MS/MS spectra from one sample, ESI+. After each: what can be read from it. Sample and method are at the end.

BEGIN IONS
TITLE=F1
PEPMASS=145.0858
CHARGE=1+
57.034 56 C3H5O+ (loss of C4H8O2)
71.049 100 C4H7O+ (loss of C3H6O2)
72.053 4
84.960 7
89.060 43 C4H9O2+ (loss of C3H4O)
97.008 5
121.966 3
122.019 85
145.086 47 C7H13O3+ precursor
END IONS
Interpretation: Ion formula C7H13O3+; adduct and structure open. Elutes at 1.3 min.
Candidates for C7H14O4 [M+H-H2O]+, with the chance of each: 0.46 1-butyrylglycerol, CCCC(=O)OCC(O)CO; 0.04 3,3-dihydroxypropyl butanoate, CCCC(=O)OCCC(O)O; 0.03 2,3-dihydroxypropyl 2-methylpropanoate, CC(C)C(=O)OCC(O)CO; 0.47 none of these

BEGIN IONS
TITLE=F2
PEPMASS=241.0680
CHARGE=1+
159.065 17 C7H11O4+ (loss of C2H3NaO2)
181.047 90 C7H10NaO4+ (loss of C2H4O2)
241.068 100 C9H14NaO6+ precursor
END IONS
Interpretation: [M+Na]+ of C9H14O6: triacetin, CC(=O)OCC(COC(C)=O)OC(C)=O, or an isomer much like it. Likely class: Glycerolipids. Elutes at 2.1 min.
Candidates for C9H14O6 [M+Na]+, with the chance of each: 0.45 triacetin, CC(=O)OCC(COC(C)=O)OC(C)=O; 0.55 none of these

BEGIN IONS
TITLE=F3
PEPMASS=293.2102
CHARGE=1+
55.055 4 C4H7+
67.054 10 C5H7+
71.086 12 C5H11+
79.054 10 C6H7+
81.034 7 C5H5O+
81.070 8 C6H9+
91.054 8 C7H7+
93.070 8 C7H9+
95.049 17 C6H7O+
95.085 12 C7H11+
99.081 14 C6H11O+
107.085 4 C8H11+
109.101 4 C8H13+
133.101 8 C10H13+
137.096 4
149.096 8 C10H13O+
151.112 93 C10H15O+
163.112 4 C11H15O+
165.127 8 C11H17O+
177.127 12 C12H17O+
275.200 18 C18H27O2+ (loss of H2O)
293.210 100 C18H29O3+ precursor
END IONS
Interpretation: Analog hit: FA 18:3;O | [M+H]+ | delta -2.0157 | -H2. Formula C18H28O3, [M+H]+. The scaffold is a hypothesis. Elutes at 4.7 min.

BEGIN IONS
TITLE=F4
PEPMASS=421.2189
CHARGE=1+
57.070 1 C4H9+
255.082 8
313.124 2 C13H22NaO7+
319.189 14 C19H27O4+
321.166 11 C16H26NaO5+
421.218 100 C21H34NaO7+ precursor
END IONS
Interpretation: Ion formula C21H34NaO7+; adduct and structure open. Elutes at 5.0 min.

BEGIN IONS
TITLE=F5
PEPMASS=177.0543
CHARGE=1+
79.054 4 C6H7+ (loss of C4H2O3)
81.070 2
88.021 2
91.054 8 C7H7+ (loss of C3H2O3)
93.070 8 C7H9+ (loss of C3O3)
107.049 17 C7H7O+ (loss of C3H2O2)
107.086 3
117.070 5
119.049 4
119.085 2
121.101 2
131.085 9
133.101 2
149.023 100 C8H5O3+ (loss of C2H4)
150.026 3
159.117 8
END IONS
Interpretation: Ion formula C10H9O3+; adduct and structure open. Elutes at 5.0 min.

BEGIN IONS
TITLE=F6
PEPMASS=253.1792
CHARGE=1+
55.055 22 C4H7+
57.034 30 C3H5O+
67.055 44 C5H7+
69.070 23 C5H9+
79.054 15 C6H7+
81.070 90 C6H9+
83.086 13 C6H11+
85.065 4 C5H9O+
91.054 15 C7H7+
93.070 34 C7H9+
95.085 100 C7H11+
105.070 20 C8H9+
107.085 14 C8H11+
109.101 13 C8H13+
119.085 36 C9H11+
121.101 7 C9H13+
123.080 6 C8H11O+
133.101 14 C10H13+
135.117 6 C10H15+
161.132 30 C12H17+ (loss of C3H8O3)
226.067 4
253.180 81 C15H25O3+ precursor
END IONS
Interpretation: Ion formula C15H25O3+; adduct and structure open. Elutes at 5.2 min.

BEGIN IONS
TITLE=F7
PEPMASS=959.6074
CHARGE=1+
62.060 31 C2H8NO+
67.054 3
71.025 2
84.893 3
86.096 5 C5H12N+
95.085 3
104.106 3
152.803 3
184.073 4 C5H15NO4P+
229.901 3
256.719 4
264.108 3
265.252 5 C18H33O+
308.294 3
339.289 100 C21H39O3+
395.899 3
462.297 16 C23H45NO6P+
480.307 15 C23H47NO7P+
550.274 3
END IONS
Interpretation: Ion formula C46H93N2O14P2+; adduct and structure open. Likely class: Glycerophospholipids. Elutes at 6.4 min.

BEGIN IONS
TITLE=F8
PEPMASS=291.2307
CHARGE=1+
55.055 8 C4H7+
67.054 16 C5H7+
69.070 18 C5H9+
79.054 24 C6H7+
81.070 43 C6H9+
93.070 58 C7H9+
95.085 26 C7H11+
105.070 20 C8H9+
107.085 49 C8H11+
119.085 16 C9H11+
121.101 40 C9H13+
133.101 27 C10H13+
135.116 39 C10H15+
147.116 28 C11H15+
149.132 28 C11H17+
161.132 21 C12H17+
163.148 27 C12H19+
171.117 9
175.147 14
217.195 23
259.205 22 C18H27O+ (loss of CH4O)
291.231 100 C19H31O2+ precursor
END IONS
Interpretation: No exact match. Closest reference: FA 18:3;O ([M+H-H2O]+ 277.2162), shifted by +14.0157 (+CH2). That gives C19H31O2+. Most simply one more CH2 (methylated form or homolog), position undetermined. Treat the relationship as a lead only. Elutes at 6.4 min.

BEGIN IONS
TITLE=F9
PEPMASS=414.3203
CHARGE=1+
57.070 5 C4H9+
60.045 16 C2H6NO+
67.055 8 C5H7+
69.070 6 C5H9+
81.070 17 C6H9+
83.086 6 C6H11+
95.085 15 C7H11+
97.101 5 C7H13+
107.085 4 C8H11+
109.101 7 C8H13+
121.101 4 C9H13+
142.159 4 C9H20N+
245.225 7
260.837 4
263.236 7 C18H31O+
280.261 12
329.401 4
354.299 4 C21H40NO3+ (loss of C2H4O2)
372.308 6
411.881 4
414.321 100 C23H44NO5+ precursor
END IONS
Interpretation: Ion formula C23H44NO5+; adduct and structure open. Elutes at 6.7 min.

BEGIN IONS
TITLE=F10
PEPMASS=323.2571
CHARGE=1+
57.070 12 C4H9+
67.054 28 C5H7+
69.070 33 C5H9+
71.086 11 C5H11+
79.054 13 C6H7+
81.070 40 C6H9+
83.085 29 C6H11+
88.039 66
93.070 72 C7H9+
95.085 30 C7H11+
97.065 12 C6H9O+
105.070 12 C8H9+
106.050 11
107.085 26 C8H11+
109.101 14 C8H13+
119.085 11 C9H11+
133.101 11 C10H13+
147.117 13 C11H15+
153.127 10 C10H17O+
291.230 11
300.063 13
323.257 100 C20H35O3+ precursor
END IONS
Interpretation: Ion formula C20H35O3+; adduct and structure open. Elutes at 6.8 min.

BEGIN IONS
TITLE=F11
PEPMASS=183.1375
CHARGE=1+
55.055 11 C4H7+
57.070 14 C4H9+
67.054 7 C5H7+
68.997 9 C3HO2+
69.070 7 C5H9+
71.013 58 C3H3O2+
71.049 4 C4H7O+
71.086 4 C5H11+
81.033 4 C5H5O+
81.070 16 C6H9+
83.049 3 C5H7O+
86.096 5
93.070 4 C7H9+ (loss of C4H10O2)
95.085 12 C7H11+ (loss of C4H8O2)
97.101 4 C7H13+ (loss of C4H6O2)
99.044 13 C5H7O2+ (loss of C6H12)
113.059 25 C6H9O2+ (loss of C5H10)
113.963 3
118.967 7
124.999 4
127.075 10 C7H11O2+ (loss of C4H8)
183.138 100 C11H19O2+ precursor
END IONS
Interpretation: Ion C11H19O2+, likely [M+H]+ of C11H18O2; structure open. Elutes at 6.9 min.
Candidates for C11H18O2 [M+H]+, with the chance of each: 0.18 2-hexyl-2,3-dihydropyran-4-one, CCCCCCC1CC(=O)C=CO1; 0.04 4-hexyl-3-hydroxycyclopent-2-en-1-one, CCCCCCC1CC(=O)C=C1O; 0.04 3-methyl-2-pentyl-2,3-dihydropyran-4-one, CCCCCC1OC=CC(=O)C1C; 0.04 2-methyl-2-pentyl-3H-pyran-4-one, CCCCCC1(C)CC(=O)C=CO1; 0.70 none of these

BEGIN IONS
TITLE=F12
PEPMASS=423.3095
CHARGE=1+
57.034 6 C3H5O+
57.070 7 C4H9+
67.055 10 C5H7+
71.049 27 C4H7O+
71.086 6 C5H11+
79.054 6 C6H7+
81.070 24 C6H9+
85.101 9 C6H13+
86.096 6
89.060 46
93.070 6 C7H9+
95.086 13 C7H11+
131.086 7 C10H11+
133.086 22
135.117 6 C10H15+
145.086 100 C7H13O3+
149.133 8 C11H17+
163.148 7 C12H19+
239.148 9
243.210 10 C18H27+
261.221 25 C18H29O+
298.373 6
END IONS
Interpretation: Ion formula C25H43O5+; adduct and structure open. Elutes at 7.1 min.

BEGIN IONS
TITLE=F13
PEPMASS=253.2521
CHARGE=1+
55.055 17 C4H7+
57.034 3 C3H5O+
57.070 72 C4H9+
59.049 5
67.054 32 C5H7+
69.070 25 C5H9+
71.049 3 C4H7O+
71.086 100 C5H11+
81.070 81 C6H9+
83.086 25 C6H11+
85.101 33 C6H13+
95.085 82 C7H11+
96.089 3
97.101 20 C7H13+
109.101 46 C8H13+
111.117 4 C8H15+
123.116 26 C9H15+
137.132 17 C10H17+
141.128 26
155.143 50
235.241 10 C17H31+ (loss of H2O)
253.252 38 C17H33O+ precursor
END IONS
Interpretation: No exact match. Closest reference: stearic acid, CCCCCCCCCCCCCCCCCC(=O)O ([M+H-H2O]+ 267.2682), shifted by -14.0157 (-CH2). Ion formula C17H33O+. The link is tentative. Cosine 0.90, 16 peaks. Elutes at 7.2 min.

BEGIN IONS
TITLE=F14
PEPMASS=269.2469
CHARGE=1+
55.055 36 C4H7+
57.070 62 C4H9+
67.054 33 C5H7+
69.070 85 C5H9+
71.086 31 C5H11+
81.070 67 C6H9+
83.085 87 C6H11+
93.070 33 C7H9+
95.085 64 C7H11+
97.065 28 C6H9O+
97.101 76 C7H13+
107.085 39 C8H11+
109.101 37 C8H13+
111.117 26 C8H15+
121.101 62 C9H13+
123.116 34 C9H15+
135.116 46 C10H15+
137.132 14 C10H17+
149.132 52
163.148 34
219.211 100 C16H27+ (loss of CH6O2)
237.221 50 C16H29O+ (loss of CH4O)
END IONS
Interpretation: Ion formula C17H33O2+; adduct and structure open. Likely class: Fatty Acyls. Elutes at 7.3 min.
Candidates for C17H34O3 [M+H-H2O]+, with the chance of each: 0.07 methyl 7-hydroxyhexadecanoate, CCCCCCCCCC(O)CCCCCC(=O)OC; 0.07 methyl 10-hydroxyhexadecanoate, CCCCCCC(O)CCCCCCCCC(=O)OC; 0.06 methyl 8-hydroxyhexadecanoate, CCCCCCCCC(O)CCCCCCC(=O)OC; 0.05 methyl 6-hydroxyhexadecanoate, CCCCCCCCCCC(O)CCCCC(=O)OC; 0.03 methyl 9-hydroxyhexadecanoate, CCCCCCCC(O)CCCCCCCC(=O)OC; 0.72 none of these

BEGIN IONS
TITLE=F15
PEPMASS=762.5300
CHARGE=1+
86.096 10 C5H12N+
125.000 4
184.073 100 C5H15NO4P+
185.077 11
END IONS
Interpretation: Ion C40H77NO10P+, likely [M+H]+ of C40H76NO10P; structure open. Likely class: Glycerophospholipids. Elutes at 7.7 min.

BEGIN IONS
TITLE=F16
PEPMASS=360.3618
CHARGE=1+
58.065 21 C3H8N+
91.054 58 C7H7+
268.299 27 C18H38N+ (loss of C7H8)
269.302 3
360.362 100 C25H46N+ precursor
END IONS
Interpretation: Ion formula C25H46N+; adduct and structure open. Likely class: Benzene and substituted derivatives. Elutes at 7.7 min.

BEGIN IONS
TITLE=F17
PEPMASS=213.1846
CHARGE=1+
55.055 41 C4H7+
57.070 66 C4H9+
69.070 85 C5H9+
71.086 28 C5H11+
81.070 49 C6H9+
83.086 78 C6H11+
93.070 36 C7H9+
95.085 64 C7H11+
97.065 26 C6H9O+
97.101 100 C7H13+
107.085 43 C8H11+
109.101 22 C8H13+
111.080 22 C7H11O+
111.117 19 C8H15+
121.101 62
125.096 24 C8H13O+ (loss of C5H12O)
131.930 36
135.116 41 C10H15+ (loss of C3H10O2)
139.111 29 C9H15O+ (loss of C4H10O)
149.940 58
177.163 90 C13H21+ (loss of 2 H2O)
195.174 37 C13H23O+ (loss of H2O)
END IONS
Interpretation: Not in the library, but it fragments like FA 14:1 offset by -14.0157 = -CH2. Ion C13H25O2+, neutral C13H24O2. Most simply one CH2 fewer (demethylated form or lower homolog), position undetermined. The formula is firmer than the structure. Elutes at 8.4 min.

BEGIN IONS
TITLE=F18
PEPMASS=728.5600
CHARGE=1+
55.055 6
57.070 7
67.054 7
69.070 11
79.054 6
81.070 28 C6H9+
83.086 9 C6H11+
95.086 12 C7H11+
97.101 10 C7H13+
121.101 10 C9H13+
339.289 100 C21H39O3+
339.409 6
340.295 7
390.276 24 C20H41NO4P+
401.475 7
534.492 6
END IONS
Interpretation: C41H78NO7P, [M+H]+: PE O-36:3 or an isomer (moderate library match). (ether phosphatidylethanolamine). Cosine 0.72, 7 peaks. Elutes at 9.1 min.

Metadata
Source: Mus musculus
Acquired on: Q Exactive
Preparation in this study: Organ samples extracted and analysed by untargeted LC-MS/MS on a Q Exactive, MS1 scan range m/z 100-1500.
Sex: female
Project: ABX 3D Mouse Plates 22-28
